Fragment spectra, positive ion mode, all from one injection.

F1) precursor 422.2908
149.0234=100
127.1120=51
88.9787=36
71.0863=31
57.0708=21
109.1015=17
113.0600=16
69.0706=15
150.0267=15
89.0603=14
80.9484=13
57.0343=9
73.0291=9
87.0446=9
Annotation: Likely formula C24H36O5 ([M+NH4]+, ion C24H40NO5+). Likely class: Benzene and substituted derivatives. Retention 2.5 min.
Fragment ions: m/z 57.0343 C3H5O+; m/z 57.0708 C4H9+; m/z 69.0706 C5H9+; m/z 71.0863 C5H11+; m/z 73.0291 C3H5O2+; m/z 87.0446 C4H7O2+; m/z 109.1015 C8H13+; m/z 113.0600 C6H9O2+; m/z 127.1120 C8H15O+

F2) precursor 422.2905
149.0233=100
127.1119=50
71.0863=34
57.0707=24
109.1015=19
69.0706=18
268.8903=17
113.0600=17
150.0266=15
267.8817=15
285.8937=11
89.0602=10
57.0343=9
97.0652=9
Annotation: Likely formula C24H36O5 ([M+NH4]+, ion C24H40NO5+). Likely class: Benzene and substituted derivatives. Retention 2.7 min.
Fragment ions: m/z 57.0343 C3H5O+; m/z 57.0707 C4H9+; m/z 69.0706 C5H9+; m/z 71.0863 C5H11+; m/z 97.0652 C6H9O+; m/z 109.1015 C8H13+; m/z 113.0600 C6H9O2+; m/z 127.1119 C8H15O+

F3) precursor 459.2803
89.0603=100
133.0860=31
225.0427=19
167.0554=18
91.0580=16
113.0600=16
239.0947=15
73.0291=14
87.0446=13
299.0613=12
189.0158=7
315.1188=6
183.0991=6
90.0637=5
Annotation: [M+H]+ of C20H42O11: decaethylene glycol, OCCOCCOCCOCCOCCOCCOCCOCCOCCOCCO. Retention 2.9 min.
Fragment ions: m/z 73.0291 C3H5O2+; m/z 87.0446 C4H7O2+; m/z 89.0603 C4H9O2+; m/z 113.0600 C6H9O2+; m/z 167.0554 C5H11O6+; m/z 239.0947 C12H15O5+

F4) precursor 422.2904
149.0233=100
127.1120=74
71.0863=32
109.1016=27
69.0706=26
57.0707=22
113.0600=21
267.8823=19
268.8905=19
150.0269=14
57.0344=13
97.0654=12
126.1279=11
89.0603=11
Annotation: Likely formula C24H36O5 ([M+NH4]+, ion C24H40NO5+). Likely class: Benzene and substituted derivatives. Retention 2.9 min.
Fragment ions: m/z 57.0344 C3H5O+; m/z 57.0707 C4H9+; m/z 69.0706 C5H9+; m/z 71.0863 C5H11+; m/z 97.0654 C6H9O+; m/z 109.1016 C8H13+; m/z 113.0600 C6H9O2+; m/z 127.1120 C8H15O+

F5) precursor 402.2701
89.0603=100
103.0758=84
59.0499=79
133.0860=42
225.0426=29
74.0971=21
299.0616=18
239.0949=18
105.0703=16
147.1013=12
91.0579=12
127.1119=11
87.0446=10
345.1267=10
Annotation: Ion formula C17H40NO9+; adduct and structure open. Likely class: Organooxygen compounds. Retention 3.2 min.
Fragment ions: m/z 59.0499 C3H7O+; m/z 87.0446 C4H7O2+; m/z 89.0603 C4H9O2+; m/z 103.0758 C5H11O2+; m/z 105.0703 C8H9+; m/z 127.1119 C8H15O+; m/z 147.1013 C7H15O3+

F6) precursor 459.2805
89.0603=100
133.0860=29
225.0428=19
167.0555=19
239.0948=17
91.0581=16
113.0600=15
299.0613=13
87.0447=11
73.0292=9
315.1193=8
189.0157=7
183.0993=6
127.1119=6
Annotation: [M+H]+ of C20H42O11: decaethylene glycol, OCCOCCOCCOCCOCCOCCOCCOCCOCCOCCO. Retention 3.3 min.
Fragment ions: m/z 73.0292 C3H5O2+; m/z 87.0447 C4H7O2+; m/z 89.0603 C4H9O2+; m/z 113.0600 C6H9O2+; m/z 127.1119 C8H15O+; m/z 167.0555 C5H11O6+; m/z 239.0948 C12H15O5+

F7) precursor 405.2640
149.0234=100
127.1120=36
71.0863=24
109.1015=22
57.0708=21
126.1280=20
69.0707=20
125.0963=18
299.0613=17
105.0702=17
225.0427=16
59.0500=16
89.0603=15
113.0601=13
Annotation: Ion formula C24H37O5+; adduct and structure open. Another ion of the same compound would help confirm this. Retention 3.3 min.
Fragment ions: m/z 57.0708 C4H9+; m/z 59.0500 C3H7O+; m/z 69.0707 C5H9+; m/z 71.0863 C5H11+; m/z 105.0702 C8H9+; m/z 109.1015 C8H13+; m/z 113.0601 C6H9O2+; m/z 125.0963 C8H13O+; m/z 127.1120 C8H15O+

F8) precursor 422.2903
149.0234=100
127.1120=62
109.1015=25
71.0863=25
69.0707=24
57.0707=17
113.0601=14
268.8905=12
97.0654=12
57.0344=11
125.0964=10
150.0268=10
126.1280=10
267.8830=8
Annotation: Likely formula C24H36O5 ([M+NH4]+, ion C24H40NO5+). Likely class: Benzene and substituted derivatives. Retention 3.3 min.
Fragment ions: m/z 57.0344 C3H5O+; m/z 57.0707 C4H9+; m/z 69.0707 C5H9+; m/z 71.0863 C5H11+; m/z 97.0654 C6H9O+; m/z 109.1015 C8H13+; m/z 113.0601 C6H9O2+; m/z 125.0964 C8H13O+; m/z 127.1120 C8H15O+

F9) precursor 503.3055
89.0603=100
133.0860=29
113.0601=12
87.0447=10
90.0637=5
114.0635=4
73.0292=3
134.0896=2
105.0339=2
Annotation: Formula C22H46O12, ion [M+H]+. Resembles undecaethylene glycol (OCCOCCOCCOCCOCCOCCOCCOCCOCCOCCOCCO) but not peak for peak; possibly an isomer. Belongs to Organic oxygen compounds > Organooxygen compounds. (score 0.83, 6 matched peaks). Retention 3.5 min.
Fragment ions: m/z 87.0447 C4H7O2+; m/z 89.0603 C4H9O2+

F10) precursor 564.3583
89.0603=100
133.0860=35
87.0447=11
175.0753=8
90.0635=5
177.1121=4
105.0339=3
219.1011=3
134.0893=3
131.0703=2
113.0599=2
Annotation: Tentative: dodecaethylene glycol (C24H50O13, [M+NH4]+), OCCOCCOCCOCCOCCOCCOCCOCCOCCOCCOCCOCCO, or a close isomer. (Organic oxygen compounds / Organooxygen compounds). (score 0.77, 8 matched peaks). Retention 3.5 min.
Fragment ions: m/z 87.0447 C4H7O2+; m/z 89.0603 C4H9O2+; m/z 131.0703 C6H11O3+; m/z 177.1121 C8H17O4+

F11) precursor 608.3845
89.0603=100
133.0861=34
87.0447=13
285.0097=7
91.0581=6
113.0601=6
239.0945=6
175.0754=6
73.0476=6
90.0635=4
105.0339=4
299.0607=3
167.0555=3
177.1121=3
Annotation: [M+NH4]+ of C26H54O14: HO-PEG13-OH, OCCOCCOCCOCCOCCOCCOCCOCCOCCOCCOCCOCCOCCO. Likely class: Organooxygen compounds. Retention 3.6 min.
Fragment ions: m/z 87.0447 C4H7O2+; m/z 89.0603 C4H9O2+; m/z 113.0601 C6H9O2+; m/z 175.0754 C11H11O2+
Possible structures for C26H54O14 [M+NH4]+ (probability): HO-PEG13-OH, OCCOCCOCCOCCOCCOCCOCCOCCOCCOCCOCCOCCOCCO: 0.94; other: 0.06

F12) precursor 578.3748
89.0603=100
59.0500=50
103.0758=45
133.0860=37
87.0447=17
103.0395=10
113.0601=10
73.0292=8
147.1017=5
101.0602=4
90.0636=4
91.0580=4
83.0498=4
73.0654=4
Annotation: Likely formula C25H52O13 ([M+NH4]+, ion C25H56NO13+). Likely class: Organooxygen compounds. Retention 3.6 min.
Fragment ions: m/z 59.0500 C3H7O+; m/z 73.0292 C3H5O2+; m/z 87.0447 C4H7O2+; m/z 89.0603 C4H9O2+; m/z 101.0602 C5H9O2+; m/z 103.0395 C4H7O3+; m/z 103.0758 C5H11O2+; m/z 113.0601 C6H9O2+; m/z 147.1017 C7H15O3+
Possible structures for C25H52O13 [M+NH4]+ (probability): COCCOCCOCCOCCOCCOCCOCCOCCOCCOCCOCCOCCO: 0.37; other: 0.63

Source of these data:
Sample origin: Theonella swinhoei
MS platform: Q Exactive
Study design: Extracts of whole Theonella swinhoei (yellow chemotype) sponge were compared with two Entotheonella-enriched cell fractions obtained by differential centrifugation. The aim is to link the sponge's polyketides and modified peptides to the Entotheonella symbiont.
Sample metadata: strain: yellow chemotype
Data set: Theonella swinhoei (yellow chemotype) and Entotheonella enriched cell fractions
